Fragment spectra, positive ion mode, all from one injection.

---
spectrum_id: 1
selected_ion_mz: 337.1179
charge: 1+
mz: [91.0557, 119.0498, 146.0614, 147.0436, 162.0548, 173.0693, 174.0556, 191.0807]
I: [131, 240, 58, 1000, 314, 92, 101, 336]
ion: [null, "C8H7O+", null, "C9H7O2+", "C9H8NO2+", null, "C10H8NO2+", "C10H11N2O2+"]
Composition C19H17N2O4+; not identified further. RT = 3.1 min

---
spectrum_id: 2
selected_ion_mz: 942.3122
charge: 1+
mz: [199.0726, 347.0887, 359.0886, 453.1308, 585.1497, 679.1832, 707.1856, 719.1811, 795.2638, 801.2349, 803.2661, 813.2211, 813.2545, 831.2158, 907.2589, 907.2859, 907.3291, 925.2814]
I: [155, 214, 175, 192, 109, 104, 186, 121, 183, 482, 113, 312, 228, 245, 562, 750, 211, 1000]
ion: [null, null, null, "C28H21O6+", null, null, null, "C43H29NO10+•", null, "C49H37O11+", null, "C49H35NO11+•", "C47H41O13+", null, null, null, null, "C56H45O13+"]
Composition C56H48NO13+; not identified further. Likely class: 2-arylbenzofuran flavonoids. RT = 3.7 min

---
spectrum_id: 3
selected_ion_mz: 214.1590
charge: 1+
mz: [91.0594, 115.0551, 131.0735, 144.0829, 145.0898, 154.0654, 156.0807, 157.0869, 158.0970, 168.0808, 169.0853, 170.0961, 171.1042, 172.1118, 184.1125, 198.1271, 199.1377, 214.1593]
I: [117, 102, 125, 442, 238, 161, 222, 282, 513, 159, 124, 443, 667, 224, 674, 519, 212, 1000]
ion: [null, "C9H7+", "C9H9N+•", null, null, null, "C11H10N+", null, "C11H12N+", null, null, "C12H12N+", "C12H13N+•", "C12H14N+", "C13H14N+", "C14H16N+", null, "C15H20N+ (precursor)"]
Composition C15H20N+; not identified further. RT = 3.9 min

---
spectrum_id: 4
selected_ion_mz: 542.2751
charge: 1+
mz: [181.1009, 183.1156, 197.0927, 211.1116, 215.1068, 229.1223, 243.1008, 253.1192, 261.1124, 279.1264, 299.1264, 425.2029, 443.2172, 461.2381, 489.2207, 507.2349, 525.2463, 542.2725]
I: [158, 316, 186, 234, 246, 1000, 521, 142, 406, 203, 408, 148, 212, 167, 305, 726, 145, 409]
ion: ["C14H13+", "C14H15+", null, "C15H15O+", "C14H15O2+", "C15H17O2+", "C15H15O3+", null, "C15H17O4+", "C18H17NO2+•", "C18H19O4+", "C21H31NO8+•", null, "C25H35NO7+•", null, "C30H35O7+", "C30H37O8+", "C30H40NO8+ (precursor)"]
Composition C30H40NO8+; not identified further. RT = 4.1 min

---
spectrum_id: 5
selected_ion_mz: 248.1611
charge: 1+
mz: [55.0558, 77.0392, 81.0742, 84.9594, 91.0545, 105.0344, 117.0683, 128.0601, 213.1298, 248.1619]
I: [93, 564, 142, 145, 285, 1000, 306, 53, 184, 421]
ion: [null, "C6H5+", null, null, "C7H7+", "C7H5O+", null, null, null, "C13H23NNaO2+ (precursor)"]
Composition C13H23NNaO2+; not identified further. Another ion of the same compound would help confirm this. RT = 4.8 min

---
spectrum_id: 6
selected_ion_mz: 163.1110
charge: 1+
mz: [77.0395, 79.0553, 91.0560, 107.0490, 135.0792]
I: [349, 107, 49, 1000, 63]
ion: ["C6H5+", null, null, "C7H7O+", null]
Composition C11H15O+; not identified further. RT = 4.8 min

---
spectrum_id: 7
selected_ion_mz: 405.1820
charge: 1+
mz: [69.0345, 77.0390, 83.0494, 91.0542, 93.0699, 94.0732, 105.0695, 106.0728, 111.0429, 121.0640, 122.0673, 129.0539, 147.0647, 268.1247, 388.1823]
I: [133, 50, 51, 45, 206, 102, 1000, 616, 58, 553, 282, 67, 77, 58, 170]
ion: ["C4H5O+", "C6H5+", "C5H7O+", "C7H7+", "C7H9+", null, "C8H9+", null, "C6H7O2+", "C8H9O+", null, "C6H9O3+", "C6H11O4+", null, "C21H28N2O3S+•"]
C21H29N2O4S+ fits the precursor and fragments; [M+H]+ of C21H28N2O4S. Structure not assigned. RT = 5.4 min

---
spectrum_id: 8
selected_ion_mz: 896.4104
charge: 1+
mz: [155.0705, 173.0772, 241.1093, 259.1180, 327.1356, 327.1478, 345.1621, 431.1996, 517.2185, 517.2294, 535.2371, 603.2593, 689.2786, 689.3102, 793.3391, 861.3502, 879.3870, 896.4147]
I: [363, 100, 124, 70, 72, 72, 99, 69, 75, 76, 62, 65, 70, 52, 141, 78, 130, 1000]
ion: ["C8H11O3+", null, "C15H15NO2+•", "C12H19O6+", "C23H19O2+", "C19H21NO4+•", "C27H21+", "C31H27O2+", "C23H35NO12+•", "C24H37O12+", "C24H39O13+", null, null, null, "C35H55NO19+•", null, "C40H63O21+", "C40H66NO21+ (precursor)"]
Composition C40H66NO21+; not identified further. RT = 5.7 min

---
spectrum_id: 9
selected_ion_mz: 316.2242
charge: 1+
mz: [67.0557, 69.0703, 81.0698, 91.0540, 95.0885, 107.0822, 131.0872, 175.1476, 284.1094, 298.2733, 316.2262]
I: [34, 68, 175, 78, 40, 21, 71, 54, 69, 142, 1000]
ion: [null, "C5H9+", "C6H9+", "C7H7+", null, null, null, "C13H19+", null, null, "C18H31NNaO2+ (precursor)"]
Composition C18H31NNaO2+; not identified further. Another ion of the same compound would help confirm this. RT = 6.3 min

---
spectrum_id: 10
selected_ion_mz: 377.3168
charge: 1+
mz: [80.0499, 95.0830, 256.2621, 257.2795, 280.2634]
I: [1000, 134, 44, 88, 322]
ion: ["C5H6N+", null, "C16H34NO+", null, "C18H34NO+"]
Composition C23H41N2O2+; not identified further. RT = 6.6 min

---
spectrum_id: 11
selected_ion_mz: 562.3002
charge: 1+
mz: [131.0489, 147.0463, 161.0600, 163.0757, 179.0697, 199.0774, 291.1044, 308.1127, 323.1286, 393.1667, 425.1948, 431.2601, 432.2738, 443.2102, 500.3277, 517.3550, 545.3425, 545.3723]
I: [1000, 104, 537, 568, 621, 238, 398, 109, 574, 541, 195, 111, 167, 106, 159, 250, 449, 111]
ion: ["C9H7O+", null, "C10H9O2+", "C10H11O2+", "C10H11O3+", null, "C22H13N+•", "C15H18NO6+", null, null, null, "C29H35O3+", "C25H38NO5+", "C28H29NO4+•", null, null, null, null]
Composition C30H44NO9+; not identified further. RT = 6.7 min

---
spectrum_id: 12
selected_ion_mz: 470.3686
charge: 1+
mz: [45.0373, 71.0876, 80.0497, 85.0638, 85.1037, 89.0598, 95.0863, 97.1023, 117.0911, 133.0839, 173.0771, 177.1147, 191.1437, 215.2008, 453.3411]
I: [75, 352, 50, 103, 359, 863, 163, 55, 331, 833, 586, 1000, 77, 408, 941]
ion: [null, null, null, "C5H9O+", null, "C4H9O2+", "C7H11+", null, "C6H13O2+", null, null, "C11H15NO+•", "C13H19O+", "C13H27O2+", "C23H49O8+"]
Composition C23H52NO8+; not identified further. Likely class: Organooxygen compounds. RT = 6.8 min

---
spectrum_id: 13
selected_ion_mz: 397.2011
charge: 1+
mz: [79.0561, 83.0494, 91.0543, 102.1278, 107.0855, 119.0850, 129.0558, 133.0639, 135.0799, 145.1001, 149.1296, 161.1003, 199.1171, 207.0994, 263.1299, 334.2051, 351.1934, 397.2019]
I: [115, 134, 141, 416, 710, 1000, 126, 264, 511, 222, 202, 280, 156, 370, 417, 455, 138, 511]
ion: [null, "C5H7O+", "C7H7+", null, "C8H11+", "C9H11+", null, "C9H9O+", "C9H11O+", "C11H13+", null, null, null, null, null, null, "C23H27O3+", "C24H29O5+ (precursor)"]
Composition C24H29O5+; not identified further. RT = 7.0 min

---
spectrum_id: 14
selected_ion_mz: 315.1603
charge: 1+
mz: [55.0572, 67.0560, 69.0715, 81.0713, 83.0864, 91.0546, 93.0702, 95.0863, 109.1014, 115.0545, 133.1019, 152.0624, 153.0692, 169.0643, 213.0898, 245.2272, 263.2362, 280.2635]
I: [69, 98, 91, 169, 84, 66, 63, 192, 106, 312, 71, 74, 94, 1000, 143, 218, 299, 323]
ion: [null, null, null, null, "C6H11+", "C7H7+", "C7H9+", "C7H11+", "C8H13+", "C9H7+", "C10H13+", null, "C12H9+", "C12H9O+", "C14H13O2+", null, null, null]
Composition C19H23O4+; not identified further. RT = 7.1 min

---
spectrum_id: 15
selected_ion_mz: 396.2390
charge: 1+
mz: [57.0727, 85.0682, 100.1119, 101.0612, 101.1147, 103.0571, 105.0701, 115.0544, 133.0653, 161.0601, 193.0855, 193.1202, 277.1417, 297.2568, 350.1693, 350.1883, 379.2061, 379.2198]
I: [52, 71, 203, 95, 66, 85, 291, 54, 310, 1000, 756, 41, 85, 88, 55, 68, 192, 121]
ion: [null, null, null, null, null, null, "C8H9+", "C9H7+", "C9H9O+", "C10H9O2+", "C11H13O3+", null, "C16H21O4+", null, null, null, null, null]
Composition C21H34NO6+; not identified further. RT = 7.1 min

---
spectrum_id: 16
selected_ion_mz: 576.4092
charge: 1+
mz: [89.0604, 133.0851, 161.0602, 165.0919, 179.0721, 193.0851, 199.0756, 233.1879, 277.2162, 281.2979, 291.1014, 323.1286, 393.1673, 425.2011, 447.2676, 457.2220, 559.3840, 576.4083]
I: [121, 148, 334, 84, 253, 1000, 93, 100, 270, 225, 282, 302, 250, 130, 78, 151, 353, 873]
ion: ["C4H9O2+", "C6H13O3+", "C10H9O2+", "C10H13O2+", "C13H9N+•", "C11H13O3+", "C13H11O2+", null, "C18H29O2+", null, null, null, null, null, null, null, "C30H55O9+", "C30H58NO9+ (precursor)"]
Composition C30H58NO9+; not identified further. Likely class: Benzene and substituted derivatives. RT = 7.2 min

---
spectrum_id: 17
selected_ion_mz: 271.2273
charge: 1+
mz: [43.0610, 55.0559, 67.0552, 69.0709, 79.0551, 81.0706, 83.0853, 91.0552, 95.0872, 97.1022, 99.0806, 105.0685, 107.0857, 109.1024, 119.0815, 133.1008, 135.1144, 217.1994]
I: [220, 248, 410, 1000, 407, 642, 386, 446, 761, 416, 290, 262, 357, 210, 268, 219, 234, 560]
ion: [null, null, "C5H7+", "C5H9+", "C6H7+", "C6H9+", "C6H11+", "C7H7+", null, "C7H13+", "C6H11O+", null, "C8H11+", null, null, "C10H13+", null, null]
Composition C16H31O3+; not identified further. RT = 7.2 min

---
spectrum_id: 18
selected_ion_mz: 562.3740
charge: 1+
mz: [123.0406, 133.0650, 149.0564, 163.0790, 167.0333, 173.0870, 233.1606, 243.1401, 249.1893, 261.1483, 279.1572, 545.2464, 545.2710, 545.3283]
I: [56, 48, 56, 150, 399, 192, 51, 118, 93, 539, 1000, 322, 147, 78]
ion: [null, "C9H9O+", null, null, "C8H7O4+", null, null, null, null, "C16H21O3+", "C16H23O4+", null, null, null]
Composition C32H52NO7+; not identified further. Another ion of the same compound would help confirm this. RT = 7.5 min

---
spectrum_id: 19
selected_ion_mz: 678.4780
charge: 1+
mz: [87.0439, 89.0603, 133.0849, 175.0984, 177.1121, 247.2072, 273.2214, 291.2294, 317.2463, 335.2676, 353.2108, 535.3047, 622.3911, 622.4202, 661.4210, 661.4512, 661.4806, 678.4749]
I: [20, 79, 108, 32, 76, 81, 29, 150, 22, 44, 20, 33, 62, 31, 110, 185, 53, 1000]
ion: ["C4H7O2+", "C4H9O2+", "C6H13O3+", "C11H13NO+•", "C8H17O4+", "C17H27O+", "C19H29O+", null, "C21H33O2+", null, "C23H29O3+", null, null, null, null, "C35H65O11+", null, "C35H68NO11+ (precursor)"]
Composition C35H68NO11+; not identified further. RT = 7.5 min

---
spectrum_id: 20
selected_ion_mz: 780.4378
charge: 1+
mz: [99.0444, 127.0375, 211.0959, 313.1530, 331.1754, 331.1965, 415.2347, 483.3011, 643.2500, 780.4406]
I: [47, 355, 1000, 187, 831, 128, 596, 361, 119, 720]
ion: ["C5H7O2+", null, "C11H15O4+", "C15H23NO6+•", "C16H27O7+", null, null, null, null, "C37H66NO16+ (precursor)"]
Composition C37H66NO16+; not identified further. Likely class: Saccharolipids. RT = 7.6 min

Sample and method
Source given for the study: unidentified soil organisms
Acquired on: TripleTOF 5600
Study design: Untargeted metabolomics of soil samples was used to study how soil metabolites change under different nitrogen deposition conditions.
Material: soil
Method: positive mode, TripleTOF 5600
Data set: Nitrogen deposition soil samples
Accession: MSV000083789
